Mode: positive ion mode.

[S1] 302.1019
81.070[3%];
84.081[5%] = C5H10N+;
86.097[3%];
95.086[4%] = C7H11+;
107.049[59%] = C7H7O+ (C9H9NO4 lost);
108.052[4%];
119.086[3%];
124.076[6%] = C7H10NO+ (C9H6O4 lost);
136.039[100%] = C7H6NO2+ (C9H10O3 lost);
137.043[7%];
137.060[4%];
154.050[35%] = C7H8NO3+ (C9H8O2 lost);
180.102[26%];
241.112[6%];
257.129[5%];
259.121[5%];
265.052[3%];
283.062[11%];
284.064[3%];
285.100[13%] = C16H15NO4+•
Ion C16H16NO5+, likely [M+H]+ of C16H15NO5; structure open. Estimated probability 0.98. RT 2.9 min.

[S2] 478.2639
70.065[28%] = C4H8N+;
72.081[38%] = C4H10N+;
84.081[24%] = C5H10N+;
86.097[47%] = C5H12N+;
107.086[17%] = C8H11+;
116.070[17%] = C5H10NO2+;
119.086[17%] = C9H11+;
120.081[48%] = C8H10N+;
123.080[16%] = C8H11O+;
126.022[100%] = C2H8NO3S+;
133.102[22%] = C10H13+;
135.080[12%] = C9H11O+;
136.075[16%] = C8H10NO+;
147.115[12%];
149.096[13%] = C10H13O+;
187.145[16%];
208.064[30%] = C7H14NO4S+;
211.148[15%] = C16H19+;
213.160[17%];
215.141[14%];
225.164[14%] = C17H21+;
229.159[19%] = C16H21O+;
243.174[24%] = C17H23O+;
335.237[36%] = C24H31O+ (C2H9NO4S lost);
336.240[12%];
353.248[49%] = C24H33O2+ (C2H7NO3S lost);
354.252[13%];
478.263[50%] = C26H40NO5S+ precursor
Ion formula C26H40NO5S+; adduct and structure open. May be an in-source fragment. Estimated probability 0.97. RT 2.9 min.

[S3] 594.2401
70.065[10%] = C4H8N+;
72.081[7%] = C4H10N+;
84.081[6%] = C5H10N+;
86.097[14%] = C5H12N+;
107.086[7%] = C8H11+;
119.086[9%] = C9H11+;
123.080[10%] = C8H11O+;
126.022[100%] = C2H8NO3S+;
133.101[11%] = C10H13+;
149.096[9%] = C10H13O+;
157.101[6%] = C12H13+;
159.117[6%] = C12H15+;
175.112[7%] = C12H15O+;
177.055[9%] = C10H9O3+;
208.064[21%] = C7H14NO4S+;
211.148[13%] = C16H19+;
225.164[14%] = C17H21+;
229.158[21%] = C16H21O+;
243.174[24%] = C17H23O+;
317.226[9%] = C24H29+;
335.236[37%] = C24H31O+;
336.240[11%];
353.248[65%] = C24H33O2+;
354.251[19%];
460.254[8%];
478.262[88%] = C22H40NO10+ (C4H4S2 lost);
479.265[36%];
496.270[9%]
Ion C26H44NO10S2+, likely [M+H]+ of C26H43NO10S2; structure open. Likely class: Steroids and steroid derivatives. Estimated probability 0.91. RT 2.9 min.
Ranked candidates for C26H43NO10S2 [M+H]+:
CC(CCC(=O)NCCS(=O)(=O)O)C1CCC2C3C(OS(=O)(=O)O)CC4CC(=O)CCC4(C)C3CC(O)C12C (in silico) 8%
CC(CCC(=O)NCCS(=O)(=O)O)C1CCC2C3C(O)C=C4CC(OS(=O)(=O)O)CCC4(C)C3CC(O)C12C 7%
CC(CCC(=O)NCCS(=O)(=O)O)C1CCC2C3C(O)CC4CC(=O)CCC4(C)C3CC(OS(=O)(=O)O)C12C (in silico) 6%
other 79%

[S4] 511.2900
69.070[6%] = C5H9+;
70.065[62%] = C4H8N+;
72.081[28%] = C4H10N+;
81.070[6%] = C6H9+;
84.081[26%] = C5H10N+;
86.097[92%] = C5H12N+;
97.065[6%] = C6H9O+;
104.107[8%] = C5H14NO+;
107.050[7%] = C7H7O+;
109.065[6%] = C7H9O+;
110.071[20%] = C5H8N3+;
116.071[23%] = C5H10NO2+;
120.081[24%] = C8H10N+;
121.101[9%];
126.022[11%];
142.063[7%] = C8H9NNa+;
156.078[11%];
161.132[8%] = C12H17+;
177.898[6%];
180.102[6%] = C10H14NO2+;
184.074[6%] = C10H11NNaO+;
229.155[26%] = C11H21N2O3+;
301.151[11%];
333.223[8%] = C24H29O+ (C2H11N4NaO4 lost);
368.231[10%];
414.237[21%];
415.240[8%];
511.290[100%] = C26H40N4NaO5+ precursor
Ion C26H40N4NaO5+, likely [M+Na]+ of C26H40N4O5; structure open. Another ion of the same compound would help confirm this. Estimated probability 0.92. RT 3.0 min.

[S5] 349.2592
67.055[35%] = C5H7+;
69.070[23%] = C5H9+;
71.049[21%] = C4H7O+;
79.054[21%] = C6H7+;
81.070[53%] = C6H9+;
83.086[20%] = C6H11+;
85.065[14%] = C5H9O+;
93.070[46%] = C7H9+;
95.086[62%] = C7H11+;
99.080[15%];
105.070[12%] = C8H9+;
107.086[40%] = C8H11+;
109.101[35%] = C8H13+;
119.086[18%] = C9H11+;
121.101[72%];
125.096[19%] = C8H13O+;
131.086[14%] = C10H11+;
133.101[22%];
135.117[64%] = C10H15+;
139.112[15%] = C9H15O+;
147.117[19%] = C11H15+;
149.133[24%] = C11H17+;
159.117[12%] = C12H15+ (C6H22O6 lost);
171.117[13%];
259.205[25%];
277.216[100%];
278.219[20%];
295.226[39%] = C18H31O3+ (3 H2O lost)
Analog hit: FA 18:1;O2 | [M+H]+ | delta +34.0055 | +H2O2. Ion C18H37O6+, neutral C18H36O6. The link is tentative. RT 3.1 min.

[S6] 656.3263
70.065[20%] = C4H8N+;
72.081[9%] = C4H10N+;
74.060[9%] = C3H8NO+;
84.045[8%] = C4H6NO+;
86.097[43%] = C5H12N+;
102.055[7%] = C4H8NO2+;
120.081[100%] = C8H10N+;
121.084[7%];
126.022[10%];
136.076[26%] = C8H10NO+;
166.087[6%] = C9H12NO2+;
186.091[9%] = C12H12NO+;
187.144[58%] = C9H19N2O2+;
188.070[6%] = C11H10NO2+;
195.076[6%] = C9H11N2O3+;
213.087[11%] = C9H13N2O4+;
215.139[29%] = C10H19N2O3+;
249.124[36%] = C13H17N2O3+;
277.118[48%] = C14H17N2O4+;
279.170[7%] = C15H23N2O3+;
337.253[14%] = C24H33O+;
360.155[30%] = C18H22N3O5+;
361.159[6%];
378.167[26%] = C18H24N3O6+;
462.266[22%];
463.271[9%];
473.239[8%] = C24H33N4O6+ (C9H13NO3 lost);
480.278[6%]
Ion C33H46N5O9+, likely [M+H]+ of C33H45N5O9; structure open. Likely class: Carboxylic acids and derivatives. Estimated probability 0.98. RT 3.1 min.
Ranked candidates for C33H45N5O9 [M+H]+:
CCC(C)C(NC(=O)C(NC(=O)C(CCC(=O)O)NC(=O)C(N)Cc1ccccc1)C(C)O)C(=O)NC(Cc1ccccc1)C(=O)O (in silico) 7%
CC(C)CC(NC(=O)C(NC(=O)C(CCC(=O)O)NC(=O)C(N)Cc1ccccc1)C(C)O)C(=O)NC(Cc1ccccc1)C(=O)O (in silico) 6%
other 87%

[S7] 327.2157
57.034[34%] = C3H5O+;
67.055[43%] = C5H7+;
69.070[34%] = C5H9+;
79.054[43%] = C6H7+;
81.070[82%] = C6H9+;
83.086[27%] = C6H11+;
93.070[56%] = C7H9+;
95.085[48%] = C7H11+;
97.065[36%] = C6H9O+;
97.101[42%] = C7H13+;
99.081[47%] = C6H11O+;
105.070[35%] = C8H9+;
107.086[38%] = C8H11+;
109.065[35%] = C7H9O+;
109.101[28%] = C8H13+;
119.085[44%] = C9H11+;
121.101[53%];
123.080[39%] = C8H11O+;
125.096[62%] = C8H13O+;
131.086[39%] = C10H11+ (C8H20O5 lost);
133.101[32%] = C10H13+ (C8H18O5 lost);
145.101[29%] = C11H13+ (C7H18O5 lost);
147.117[27%] = C11H15+ (C7H16O5 lost);
163.112[24%] = C11H15O+ (C7H16O4 lost);
189.112[38%] = C9H17O4+ (C9H14O lost);
273.185[55%] = C18H25O2+ (3 H2O lost);
291.195[100%] = C18H27O3+ (2 H2O lost);
309.205[27%] = C18H29O4+ (H2O lost)
Precursor ion composition C18H31O5+; no structure assigned. RT 3.1 min.

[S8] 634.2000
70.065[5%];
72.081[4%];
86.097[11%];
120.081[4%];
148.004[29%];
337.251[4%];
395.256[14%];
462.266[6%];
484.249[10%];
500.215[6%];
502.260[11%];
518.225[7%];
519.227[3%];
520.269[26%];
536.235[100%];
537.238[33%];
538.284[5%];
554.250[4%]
No confident match or formula. RT 3.1 min.

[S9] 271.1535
69.070[7%] = C5H9+;
81.070[13%] = C6H9+ (C8H14O5 lost);
84.081[5%];
93.070[12%] = C7H9+ (C7H14O5 lost);
95.086[11%] = C7H11+ (C7H12O5 lost);
105.070[12%] = C8H9+ (C6H14O5 lost);
107.086[13%] = C8H11+ (C6H12O5 lost);
109.065[6%] = C7H9O+ (C7H14O4 lost);
109.101[9%] = C8H13+ (C6H10O5 lost);
119.085[6%] = C9H11+ (C5H12O5 lost);
121.101[10%];
123.117[21%] = C9H15+ (C5H8O5 lost);
147.117[65%] = C11H15+ (C3H8O5 lost);
148.121[8%];
149.133[9%] = C11H17+ (C3H6O5 lost);
165.128[100%] = C11H17O+ (C3H6O4 lost);
166.131[15%];
183.138[24%] = C11H19O2+ (C3H4O3 lost);
186.106[8%];
193.122[19%] = C12H17O2+ (C2H6O3 lost);
207.138[8%] = C13H19O2+ (CH2O2 + H2O lost);
217.123[9%] = C14H17O2+ (3 H2O lost);
229.143[47%] = C12H21O4+ (C2H2O lost);
230.146[11%];
235.133[14%] = C14H19O3+ (2 H2O lost);
253.143[24%] = C14H21O4+ (H2O lost);
254.146[5%];
254.247[10%]
Ion formula C14H23O5+; adduct and structure open. Estimated probability 1.00. RT 3.2 min.

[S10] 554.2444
70.066[5%] = C4H8N+;
72.081[4%] = C4H10N+;
81.070[1%] = C6H9+;
84.081[3%] = C5H10N+;
86.097[10%] = C5H12N+;
95.086[1%] = C7H11+;
105.070[2%] = C8H9+;
107.086[1%] = C8H11+;
109.102[1%] = C8H13+;
110.071[4%];
116.071[3%] = C5H10NO2+;
120.081[7%] = C8H10N+;
121.101[2%];
126.022[4%];
130.087[2%] = C6H12NO2+;
133.102[1%] = C10H13+;
135.080[1%] = C9H11O+;
145.101[3%] = C11H13+;
157.100[1%] = C12H13+;
253.195[5%] = C19H25+;
271.206[8%] = C19H27O+;
289.216[1%] = C19H29O2+;
500.212[1%] = C23H34NO11+ (3 H2O lost);
518.226[8%] = C23H36NO12+ (2 H2O lost);
519.229[4%];
536.235[23%] = C23H38NO13+ (H2O lost);
537.235[6%];
554.246[100%] = C23H40NO14+ precursor
C23H40NO14+ fits the precursor and fragments; [M+H]+ of C23H39NO14. Structure not assigned. RT 3.2 min.

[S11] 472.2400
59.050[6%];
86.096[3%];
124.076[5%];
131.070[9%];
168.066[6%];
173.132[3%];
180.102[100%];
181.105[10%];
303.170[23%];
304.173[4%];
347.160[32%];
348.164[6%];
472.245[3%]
Unknown. RT 3.3 min.

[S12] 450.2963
67.055[2%] = C5H7+;
70.066[2%] = C4H8N+;
79.054[2%] = C6H7+;
81.070[5%] = C6H9+;
83.061[4%] = C4H7N2+;
84.081[4%] = C5H10N+;
86.096[3%] = C5H12N+;
93.070[3%] = C7H9+;
95.060[10%] = C5H7N2+;
95.086[5%] = C7H11+;
99.080[3%] = C6H11O+;
107.086[3%] = C8H11+;
109.101[3%] = C8H13+;
110.071[57%] = C5H8N3+;
111.075[3%];
112.087[8%] = C5H10N3+;
119.085[2%] = C9H11+;
133.101[2%] = C10H13+;
136.062[7%];
145.101[2%];
147.117[3%] = C11H15+;
156.077[37%] = C6H10N3O2+;
366.147[4%];
369.063[2%];
404.291[21%] = C23H38N3O3+ (CH2O2 lost);
405.294[6%];
406.308[2%] = C23H40N3O3+ (CO2 lost);
450.296[100%] = C24H40N3O5+ precursor
Ion C24H40N3O5+, likely [M+H]+ of C24H39N3O5; structure open. Estimated probability 0.75. RT 3.3 min.

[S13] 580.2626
70.065[28%];
72.081[10%];
81.070[17%];
84.081[11%];
86.097[34%];
93.070[11%];
95.086[14%];
107.085[19%] = C8H11+;
110.071[11%];
121.101[13%];
126.022[100%] = C2H8NO3S+;
133.101[14%] = C10H13+;
135.117[23%] = C10H15+;
147.116[15%] = C11H15+;
149.133[11%] = C11H17+;
159.117[14%] = C12H15+;
161.132[18%] = C12H17+;
177.128[10%] = C12H17O+;
180.101[11%];
208.064[15%] = C7H14NO4S+;
211.148[11%] = C16H19+;
215.180[20%] = C16H23+;
229.158[12%] = C16H21O+;
229.195[11%] = C17H25+;
321.258[22%] = C24H33+;
339.269[35%] = C24H35O+;
464.283[98%] = C22H42NO9+ (C4H4S2 lost);
465.286[32%]
Level 3: C26H45NO9S2 | [M+H]+ | CC(CCC(=O)NCCS(=O)(=O)O)C1CCC2C3C(O)CC4CC(OS(=O)(=O)O)CCC4(C)C3CCC12C or isomer The isomer CC(CCC(=O)NCCS(=O)(=O)O)C1CCC2C3CCC4CC(OS(=O)(=O)O)CCC4(C)C3CC(O)C12C fits about as well. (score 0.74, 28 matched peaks). RT 3.3 min.

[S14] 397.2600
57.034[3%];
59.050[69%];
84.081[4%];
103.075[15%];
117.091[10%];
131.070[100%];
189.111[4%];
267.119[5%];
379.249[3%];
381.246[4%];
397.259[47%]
No confident match or formula. RT 3.3 min.

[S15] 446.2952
56.050[14%] = C3H6N+;
67.055[8%] = C5H7+;
69.070[6%] = C5H9+;
70.066[5%] = C4H8N+;
81.070[13%] = C6H9+;
83.086[6%] = C6H11+;
84.081[5%] = C5H10N+;
86.096[6%] = C5H12N+;
93.070[6%] = C7H9+;
95.085[15%] = C7H11+;
102.055[26%] = C4H8NO2+;
104.053[49%] = C4H10NS+;
107.085[7%] = C8H11+;
109.101[9%] = C8H13+;
113.096[5%] = C7H13O+;
118.086[26%] = C5H12NO2+;
119.086[6%] = C9H11+;
121.101[6%];
131.087[5%] = C10H11+;
133.032[54%] = C5H9O2S+;
133.101[6%] = C10H13+;
135.117[6%] = C10H15+;
136.062[79%];
147.116[5%] = C11H15+;
150.058[100%] = C5H12NO2S+;
151.062[6%];
159.117[5%] = C12H15+;
279.233[8%] = C18H31O2+ (C5H13NO3S lost)
Ion C23H44NO5S+, likely [M+H]+ of C23H43NO5S; structure open. Estimated probability 0.91. RT 3.4 min.

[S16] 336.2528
55.055[1%] = C4H7+;
69.070[2%] = C5H9+;
81.070[3%] = C6H9+;
84.081[2%] = C5H10N+;
85.029[11%] = C4H5O2+;
93.070[1%] = C7H9+;
95.086[2%] = C7H11+;
105.070[1%] = C8H9+;
107.086[2%] = C8H11+;
109.101[1%] = C8H13+;
119.086[2%] = C9H11+;
120.081[1%] = C8H10N+;
121.101[2%];
123.117[1%] = C9H15+;
133.101[1%] = C10H13+;
135.081[1%] = C9H11O+;
135.117[1%] = C10H15+;
137.096[1%] = C9H13O+ (C11H21NO2 lost);
145.101[1%] = C11H13+ (C9H21NO3 lost);
147.117[4%] = C11H15+ (C9H19NO3 lost);
175.111[1%] = C12H15O+ (C8H19NO2 lost);
189.112[1%];
274.216[6%] = C18H28NO+ (C2H6O2 lost);
275.220[1%];
277.144[1%];
292.226[2%] = C18H30NO2+ (C2H4O lost);
319.227[1%] = C20H31O3+ (NH3 lost);
336.253[100%] = C20H34NO3+ precursor
Ion formula C20H34NO3+; adduct and structure open. Estimated probability 1.00. RT 3.4 min.

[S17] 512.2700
67.055[9%] = C5H7+;
69.070[9%] = C5H9+;
70.065[24%] = C4H8N+;
72.081[11%] = C4H10N+;
81.070[27%] = C6H9+;
84.081[26%] = C5H10N+;
86.096[30%] = C5H12N+;
93.070[26%] = C7H9+;
95.086[28%] = C7H11+;
105.070[16%] = C8H9+;
107.086[23%] = C8H11+;
109.101[22%] = C8H13+;
119.086[9%] = C9H11+;
121.101[24%];
126.022[100%] = C2H8NO3S+;
130.065[24%] = C9H8N+;
133.101[18%] = C10H13+;
140.068[20%];
147.116[19%] = C11H15+;
149.133[10%] = C11H17+;
159.117[16%] = C12H15+;
161.096[10%] = C11H13O+;
161.132[9%] = C12H17+;
163.111[10%] = C11H15O+;
171.116[10%] = C13H15+;
185.132[9%] = C14H17+;
199.149[16%] = C15H19+;
387.254[22%] = C24H35O4+ (C2H7NO3S lost)
Ion formula C26H42NO7S+; adduct and structure open. Estimated probability 0.92. RT 3.4 min.

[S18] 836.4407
70.066[27%] = C4H8N+;
72.081[17%] = C4H10N+;
75.052[4%];
84.045[10%] = C4H6NO+;
84.081[7%] = C5H10N+;
86.097[100%] = C5H12N+;
87.100[4%];
98.984[5%];
120.081[48%] = C8H10N+;
127.039[15%] = C6H7O3+;
136.075[7%] = C8H10NO+;
147.044[8%] = C9H7O2+;
157.133[5%] = C8H17N2O+;
183.112[7%] = C9H15N2O2+;
201.123[82%] = C9H17N2O3+;
229.119[42%];
233.166[22%] = C14H21N2O+;
261.160[21%] = C15H21N2O2+;
311.354[4%];
315.820[5%];
344.146[61%];
369.949[4%];
457.226[15%]
Ion C39H62N7O13+, likely [M+H]+ of C39H61N7O13; structure open. Estimated probability 0.92. RT 3.5 min.

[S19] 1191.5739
53.039[6%] = C4H5+;
69.034[9%] = C4H5O+;
70.066[6%];
81.034[27%] = C5H5O+;
85.029[22%] = C4H5O2+;
86.097[4%];
91.039[6%] = C3H7O3+;
95.086[7%] = C7H11+;
97.029[40%] = C5H5O2+;
99.044[4%] = C5H7O2+;
103.039[5%] = C4H7O3+;
109.028[96%] = C6H5O2+;
127.039[100%] = C6H7O3+;
133.101[6%] = C10H13+;
141.018[33%] = C6H5O4+;
145.049[6%] = C6H9O4+;
149.133[5%] = C11H17+;
163.060[7%] = C6H11O5+;
169.050[17%] = C8H9O4+;
187.060[75%] = C8H11O5+;
201.164[5%] = C15H21+;
203.179[5%] = C15H23+;
229.070[19%] = C10H13O6+;
247.081[48%] = C10H15O7+;
421.348[7%] = C30H45O+;
439.358[5%] = C30H47O2+;
457.368[9%] = C30H49O3+;
856.491[5%]
Ion C57H91O26+, likely [M+H]+ of C57H90O26; structure open. Estimated probability 0.92. RT 3.5 min.
Ranked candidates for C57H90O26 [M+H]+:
CC(=O)OCC1OC(OC2C(O)COC(OC3C(O)C(C)(C)CC4C5=CCC6C7(C)CCC(OC8OC(C(=O)O)C(O)C(O)C8OC8OC(CO)C(O)C(O)C8O)C(C)(CO)C7CCC6(C)C5(C)CCC43C)C2O)C(O)C(OC(C)=O)C1O (in silico) 7%
CC(=O)OCC1OC(OC2C(O)COC(OC3C(O)C(C)(C)CC4C5=CCC6C7(C)CCC(OC8OC(C(=O)O)C(O)C(O)C8OC8OC(CO)C(O)C(O)C8O)C(C)(CO)C7CCC6(C)C5(C)CCC43C)C2O)C(O)C(O)C1OC(C)=O (in silico) 6%
other 87%

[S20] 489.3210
81.070[26%];
93.070[19%] = C7H9+;
95.086[40%] = C7H11+;
105.070[28%] = C8H9+;
107.086[29%];
109.101[19%] = C8H13+;
119.086[42%] = C9H11+;
121.101[21%];
131.086[27%] = C10H11+;
133.101[39%] = C10H13+;
135.117[20%] = C10H15+;
145.101[44%] = C11H13+;
147.117[29%] = C11H15+;
157.101[28%] = C12H13+;
159.117[64%] = C12H15+;
161.133[100%] = C12H17+;
171.117[29%] = C13H15+;
173.133[72%] = C13H17+;
175.148[25%] = C13H19+;
185.133[28%] = C14H17+;
187.148[36%] = C14H19+;
189.127[28%] = C13H17O+;
199.148[19%] = C15H19+;
201.164[17%] = C15H21+;
229.159[20%] = C16H21O+;
425.305[21%];
443.316[23%] = C28H43O4+ (CH2O2 lost);
453.299[21%] = C29H41O4+ (2 H2O lost)
Level 3: related to the [M+H-H2O]+ ion of Arjungenin, CC1(C)CCC2(C(=O)O)CCC3(C)C(=CCC4C5(C)CC(O)C(O)C(C)(CO)C5CCC43C)C2C1O, with +O -CH2 (+1.9793 Da). Ion formula C29H45O6+. The scaffold is a hypothesis. RT 3.6 min.

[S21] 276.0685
72.081[11%];
81.070[5%] = C6H9+ (C8H5NO3S lost);
93.070[6%] = C7H9+ (C7H5NO3S lost);
119.085[5%] = C9H11+ (C5H3NO3S lost);
121.101[5%];
133.101[5%];
147.117[5%];
173.060[6%] = C11H9O2+ (C3H5NOS lost);
186.067[5%];
189.037[6%] = C11H9OS+ (C3H5NO2 lost);
199.021[7%] = C12H7OS+ (C2H7NO2 lost);
200.029[74%] = C12H8OS+•;
201.034[14%];
202.008[16%] = C11H6O2S+•;
202.032[24%];
216.024[20%] = C12H8O2S+•;
216.048[23%] = C12H10NOS+ (C2H4O2 lost);
217.032[100%] = C12H9O2S+ (C2H5NO lost);
218.038[25%];
219.045[4%];
231.048[80%] = C13H11O2S+ (CH3NO lost);
232.051[14%];
243.035[4%];
244.043[64%] = C13H10NO2S+ (CH4O lost);
245.047[11%];
259.042[31%] = C14H11O3S+ (NH3 lost);
260.045[5%];
276.068[48%] = C14H14NO3S+ precursor
Ion formula C14H14NO3S+; adduct and structure open. Estimated probability 0.90. RT 3.7 min.

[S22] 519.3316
95.086[63%] = C7H11+;
105.070[43%] = C8H9+;
107.086[55%] = C8H11+;
111.044[41%] = C6H7O2+;
119.086[66%] = C9H11+;
121.101[56%];
133.101[62%] = C10H13+;
135.117[38%] = C10H15+;
145.101[70%] = C11H13+;
147.117[58%] = C11H15+;
157.101[44%] = C12H13+;
159.117[74%] = C12H15+;
161.133[39%] = C12H17+;
171.117[45%] = C13H15+;
173.133[78%] = C13H17+;
175.148[86%] = C13H19+;
185.132[50%] = C14H17+;
187.148[100%] = C14H19+;
197.132[38%] = C15H17+;
199.148[48%] = C15H19+;
215.143[59%] = C15H19O+;
221.154[42%] = C14H21O2+;
233.154[63%] = C15H21O2+;
263.163[65%] = C16H23O3+;
435.289[41%] = C29H39O3+ (CH8O4 lost);
465.300[39%] = C30H41O4+ (3 H2O lost);
483.310[72%] = C30H43O5+ (2 H2O lost);
501.321[82%] = C30H45O6+ (H2O lost)
Ion formula probably C30H47O7+. Estimated probability 0.88. RT 3.8 min.

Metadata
Organism or sample type: Mus musculus
Acquired on: Q Exactive
Preparation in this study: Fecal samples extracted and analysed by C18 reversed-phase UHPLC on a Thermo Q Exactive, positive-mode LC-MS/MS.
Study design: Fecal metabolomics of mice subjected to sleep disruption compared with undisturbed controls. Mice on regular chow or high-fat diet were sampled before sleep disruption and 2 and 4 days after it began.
This injection: treatment: sleep disruption; strain: C57BL/6N; time: day 4 of sleep disruption; medium: regular chow diet; material: feces; latitude and longitude as deposited: 42.06 N, 87.67 W; method: C18 RP UHPLC, Q Exactive, positive mode
Title: ONR MouseStudy
